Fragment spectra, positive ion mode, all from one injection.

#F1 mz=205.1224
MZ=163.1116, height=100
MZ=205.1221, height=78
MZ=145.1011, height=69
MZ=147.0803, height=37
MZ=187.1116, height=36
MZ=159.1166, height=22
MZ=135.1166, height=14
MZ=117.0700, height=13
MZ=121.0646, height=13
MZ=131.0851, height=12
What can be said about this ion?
Peaks explained: 187.1116 C13H15O+, 163.1116 C11H15O+, 147.0803 C10H11O+, 145.1011 C11H13+. Composition C13H17O2+; not identified further. RT = 4.4 min

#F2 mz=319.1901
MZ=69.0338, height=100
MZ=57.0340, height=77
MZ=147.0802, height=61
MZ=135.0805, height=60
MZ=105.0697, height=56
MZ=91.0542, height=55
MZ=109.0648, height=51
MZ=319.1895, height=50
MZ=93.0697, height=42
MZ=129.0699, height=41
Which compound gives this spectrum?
Composition C19H27O4+; not identified further. RT = 4.4 min

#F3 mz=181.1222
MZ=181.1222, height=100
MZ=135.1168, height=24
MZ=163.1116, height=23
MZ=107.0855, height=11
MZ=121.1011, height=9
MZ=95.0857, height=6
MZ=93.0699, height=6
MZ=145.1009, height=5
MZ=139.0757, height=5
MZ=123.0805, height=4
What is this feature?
Losses: H2O (water) to 163.1116, CH2O2 (formic acid (or H2O + CO)) to 135.1168. Neutral formula C11H16O2 ([M+H]+); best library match Dihydroactinidiolide, SMILES C12(C)CCCC(C)(C)C1=CC(=O)O2. Regioisomers cannot be ruled out by MS2. RT = 4.4 min

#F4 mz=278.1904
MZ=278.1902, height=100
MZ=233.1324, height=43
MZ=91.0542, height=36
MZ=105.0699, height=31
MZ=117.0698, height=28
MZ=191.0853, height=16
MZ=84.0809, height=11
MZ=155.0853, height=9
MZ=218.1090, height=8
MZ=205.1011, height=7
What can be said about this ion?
Putatively Amitriptyline (C20H23N, [M+H]+): c1cccc2c1CCc1ccccc1C2=CCCN(C)C Stereochemistry is not determined. Class: Dibenzocycloheptenes. RT = 4.4 min

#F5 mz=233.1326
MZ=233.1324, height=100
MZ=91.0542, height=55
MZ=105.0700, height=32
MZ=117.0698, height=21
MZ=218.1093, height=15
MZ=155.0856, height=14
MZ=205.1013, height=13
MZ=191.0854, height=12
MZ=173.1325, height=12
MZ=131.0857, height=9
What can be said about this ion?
Composition C18H17+; not identified further. RT = 4.4 min

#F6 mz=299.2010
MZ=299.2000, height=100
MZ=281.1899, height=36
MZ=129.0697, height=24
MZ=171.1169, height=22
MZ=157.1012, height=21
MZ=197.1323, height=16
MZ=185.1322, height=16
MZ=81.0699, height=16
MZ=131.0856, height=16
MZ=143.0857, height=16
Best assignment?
Composition C20H27O2+; not identified further. RT = 4.5 min

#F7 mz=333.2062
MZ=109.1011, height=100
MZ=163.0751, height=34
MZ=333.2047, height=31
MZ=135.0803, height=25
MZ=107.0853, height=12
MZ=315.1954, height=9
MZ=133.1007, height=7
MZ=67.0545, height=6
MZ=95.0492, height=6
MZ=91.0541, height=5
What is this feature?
Fragment formulas: 163.0751 C10H11O2+, 135.0803 C9H11O+, 109.1011 C8H13+, 107.0853 C8H11+. Composition C20H29O4+; not identified further. RT = 4.5 min

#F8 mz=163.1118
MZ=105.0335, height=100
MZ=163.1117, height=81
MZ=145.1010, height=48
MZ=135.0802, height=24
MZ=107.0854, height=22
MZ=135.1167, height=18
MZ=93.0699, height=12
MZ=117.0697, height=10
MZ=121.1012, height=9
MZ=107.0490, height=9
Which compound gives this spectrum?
Peaks explained: 145.1010 C11H13+, 135.0802 C9H11O+, 107.0854 C8H11+, 105.0335 C7H5O+. Composition C11H15O+; not identified further. RT = 4.6 min

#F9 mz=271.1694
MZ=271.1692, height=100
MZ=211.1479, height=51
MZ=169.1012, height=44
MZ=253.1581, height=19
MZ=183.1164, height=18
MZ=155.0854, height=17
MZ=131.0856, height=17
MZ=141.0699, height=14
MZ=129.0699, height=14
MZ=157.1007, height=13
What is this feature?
Composition C18H23O2+; not identified further. RT = 4.6 min

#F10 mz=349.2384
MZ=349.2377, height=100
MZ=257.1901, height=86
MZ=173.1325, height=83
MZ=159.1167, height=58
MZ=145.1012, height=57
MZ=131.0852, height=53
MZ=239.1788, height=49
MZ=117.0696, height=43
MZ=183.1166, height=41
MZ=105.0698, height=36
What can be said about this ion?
Assigned ions: 257.1901 C18H25O+, 173.1325 C13H17+. Composition C21H33O4+; not identified further. RT = 4.7 min

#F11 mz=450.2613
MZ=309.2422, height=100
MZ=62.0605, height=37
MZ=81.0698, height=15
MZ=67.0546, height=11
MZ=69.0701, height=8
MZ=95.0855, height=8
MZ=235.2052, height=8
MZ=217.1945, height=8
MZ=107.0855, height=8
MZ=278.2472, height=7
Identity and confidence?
Lipid: LPE 16:2 (C21H40NO7P, [M+H]+). The chain is known only by its carbons and double bonds. RT = 4.7 min

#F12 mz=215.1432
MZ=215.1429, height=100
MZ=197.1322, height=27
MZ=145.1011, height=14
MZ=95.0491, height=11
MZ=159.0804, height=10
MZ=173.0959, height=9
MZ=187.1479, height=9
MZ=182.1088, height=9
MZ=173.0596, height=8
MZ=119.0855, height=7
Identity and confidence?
Composition C15H19O+; not identified further. Likely class: Prenol lipids. RT = 4.8 min

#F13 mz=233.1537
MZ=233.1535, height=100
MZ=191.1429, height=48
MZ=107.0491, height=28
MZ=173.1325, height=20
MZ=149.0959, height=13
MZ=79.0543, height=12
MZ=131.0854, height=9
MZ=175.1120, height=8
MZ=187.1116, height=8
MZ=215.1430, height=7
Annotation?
Composition C15H21O2+; not identified further. RT = 4.8 min

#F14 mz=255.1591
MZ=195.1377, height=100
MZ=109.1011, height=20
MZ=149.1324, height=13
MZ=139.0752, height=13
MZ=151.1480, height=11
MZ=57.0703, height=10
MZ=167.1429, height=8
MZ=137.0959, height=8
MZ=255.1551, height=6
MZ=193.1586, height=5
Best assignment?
Composition C14H23O4+; not identified further. RT = 4.8 min

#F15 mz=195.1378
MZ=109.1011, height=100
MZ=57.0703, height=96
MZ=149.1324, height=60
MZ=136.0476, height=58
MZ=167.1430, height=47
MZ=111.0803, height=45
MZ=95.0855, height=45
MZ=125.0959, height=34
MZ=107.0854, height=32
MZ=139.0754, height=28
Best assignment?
Composition C12H19O2+; not identified further. RT = 4.8 min

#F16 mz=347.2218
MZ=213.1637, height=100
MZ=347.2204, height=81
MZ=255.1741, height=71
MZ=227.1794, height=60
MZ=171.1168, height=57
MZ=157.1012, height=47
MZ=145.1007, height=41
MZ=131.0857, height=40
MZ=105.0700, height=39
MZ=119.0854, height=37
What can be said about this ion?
Composition C21H31O4+; not identified further. RT = 4.8 min

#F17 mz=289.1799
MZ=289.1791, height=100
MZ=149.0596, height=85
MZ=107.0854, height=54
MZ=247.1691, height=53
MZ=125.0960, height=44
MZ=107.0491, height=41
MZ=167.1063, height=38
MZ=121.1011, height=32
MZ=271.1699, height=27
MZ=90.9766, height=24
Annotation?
Fragments: 149.0596 C9H9O2+, 107.0854 C8H11+. Composition C18H25O3+; not identified further. RT = 4.8 min

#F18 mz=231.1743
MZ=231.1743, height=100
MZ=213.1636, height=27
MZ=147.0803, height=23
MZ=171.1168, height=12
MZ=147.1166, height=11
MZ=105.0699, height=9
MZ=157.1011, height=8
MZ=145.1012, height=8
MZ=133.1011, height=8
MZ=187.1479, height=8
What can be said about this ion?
Peaks explained: 213.1636 C16H21+, 147.0803 C10H11O+. Composition C16H23O+; not identified further. RT = 5.0 min

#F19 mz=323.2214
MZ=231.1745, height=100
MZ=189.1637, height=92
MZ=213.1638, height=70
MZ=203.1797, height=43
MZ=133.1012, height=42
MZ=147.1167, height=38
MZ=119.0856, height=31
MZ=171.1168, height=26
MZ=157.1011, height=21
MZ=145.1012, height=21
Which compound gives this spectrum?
Fragment formulas: 231.1745 C16H23O+, 213.1638 C16H21+, 189.1637 C14H21+. Composition C19H31O4+; not identified further. RT = 5.0 min

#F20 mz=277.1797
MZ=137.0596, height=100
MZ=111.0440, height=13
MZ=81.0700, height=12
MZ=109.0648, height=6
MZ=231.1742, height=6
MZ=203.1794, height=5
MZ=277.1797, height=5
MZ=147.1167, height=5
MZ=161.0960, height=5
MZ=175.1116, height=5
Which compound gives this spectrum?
Composition C17H25O3+; not identified further. RT = 5.0 min

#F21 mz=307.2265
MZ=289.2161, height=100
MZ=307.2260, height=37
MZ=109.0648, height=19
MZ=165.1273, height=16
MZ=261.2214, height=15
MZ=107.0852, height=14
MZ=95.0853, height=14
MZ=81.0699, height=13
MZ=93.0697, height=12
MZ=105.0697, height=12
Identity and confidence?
Composition C19H31O3+; not identified further. RT = 5.1 min.
Possible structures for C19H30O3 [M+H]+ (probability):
- 9-(3-methyl-5-pentylfuran-2-yl)non-8-enoic acid, CCCCCc1cc(C)c(C=CCCCCCCC(=O)O)o1 17%
- other 83%

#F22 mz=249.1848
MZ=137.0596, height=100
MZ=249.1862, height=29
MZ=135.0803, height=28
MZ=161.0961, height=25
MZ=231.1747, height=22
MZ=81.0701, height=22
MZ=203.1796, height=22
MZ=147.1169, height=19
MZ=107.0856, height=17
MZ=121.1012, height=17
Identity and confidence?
Composition C16H25O2+; not identified further. RT = 5.1 min

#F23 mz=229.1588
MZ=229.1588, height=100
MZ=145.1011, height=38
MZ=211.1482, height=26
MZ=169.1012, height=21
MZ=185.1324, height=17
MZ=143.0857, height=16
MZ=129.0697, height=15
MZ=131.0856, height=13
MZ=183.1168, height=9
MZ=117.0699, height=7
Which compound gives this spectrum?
Composition C16H21O+; not identified further. RT = 5.2 min

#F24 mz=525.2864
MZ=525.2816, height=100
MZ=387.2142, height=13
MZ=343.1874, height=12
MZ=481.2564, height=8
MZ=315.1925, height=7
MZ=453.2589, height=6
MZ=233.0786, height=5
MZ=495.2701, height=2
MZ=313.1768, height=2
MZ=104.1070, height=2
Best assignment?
Unknown. RT = 5.2 min

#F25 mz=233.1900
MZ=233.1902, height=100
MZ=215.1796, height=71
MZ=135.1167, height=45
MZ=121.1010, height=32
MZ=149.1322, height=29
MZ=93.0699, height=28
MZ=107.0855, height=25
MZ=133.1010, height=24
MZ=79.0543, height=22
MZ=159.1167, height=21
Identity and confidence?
Composition C16H25O+; not identified further. RT = 5.2 min

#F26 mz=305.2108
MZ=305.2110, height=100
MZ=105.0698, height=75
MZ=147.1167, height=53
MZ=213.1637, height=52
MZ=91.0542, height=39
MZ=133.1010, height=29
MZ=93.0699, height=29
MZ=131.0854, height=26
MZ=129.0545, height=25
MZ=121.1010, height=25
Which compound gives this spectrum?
Composition C19H29O3+; not identified further. RT = 5.2 min

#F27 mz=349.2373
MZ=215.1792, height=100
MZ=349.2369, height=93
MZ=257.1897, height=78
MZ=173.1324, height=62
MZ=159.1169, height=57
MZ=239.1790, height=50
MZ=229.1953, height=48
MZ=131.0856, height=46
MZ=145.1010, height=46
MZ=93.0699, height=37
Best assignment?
Composition C21H33O4+; not identified further. RT = 5.2 min

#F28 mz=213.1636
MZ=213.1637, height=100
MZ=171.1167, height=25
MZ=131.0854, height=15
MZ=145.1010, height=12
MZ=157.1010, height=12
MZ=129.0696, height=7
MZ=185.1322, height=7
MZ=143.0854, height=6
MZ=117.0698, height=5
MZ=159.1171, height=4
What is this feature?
Fragments: 171.1167 C13H15+, 131.0854 C10H11+. Composition C16H21+; not identified further. RT = 5.2 min

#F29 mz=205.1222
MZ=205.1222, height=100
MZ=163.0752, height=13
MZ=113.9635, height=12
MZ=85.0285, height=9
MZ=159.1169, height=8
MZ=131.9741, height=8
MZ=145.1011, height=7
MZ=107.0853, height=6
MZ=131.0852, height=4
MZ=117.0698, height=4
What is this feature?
Composition C13H17O2+; not identified further. RT = 5.2 min

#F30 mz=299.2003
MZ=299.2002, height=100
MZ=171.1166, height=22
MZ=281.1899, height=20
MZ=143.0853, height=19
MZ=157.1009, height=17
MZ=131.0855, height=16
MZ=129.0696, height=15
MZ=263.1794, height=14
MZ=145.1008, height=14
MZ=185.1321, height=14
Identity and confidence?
Assigned ions: 281.1899 C20H25O+, 171.1166 C13H15+, 157.1009 C12H13+, 143.0853 C11H11+, 131.0855 C10H11+, 129.0696 C10H9+. Composition C20H27O2+; not identified further. RT = 5.3 min

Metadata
Source given for the study: environmental samples
Acquired on: Q Exactive
Method: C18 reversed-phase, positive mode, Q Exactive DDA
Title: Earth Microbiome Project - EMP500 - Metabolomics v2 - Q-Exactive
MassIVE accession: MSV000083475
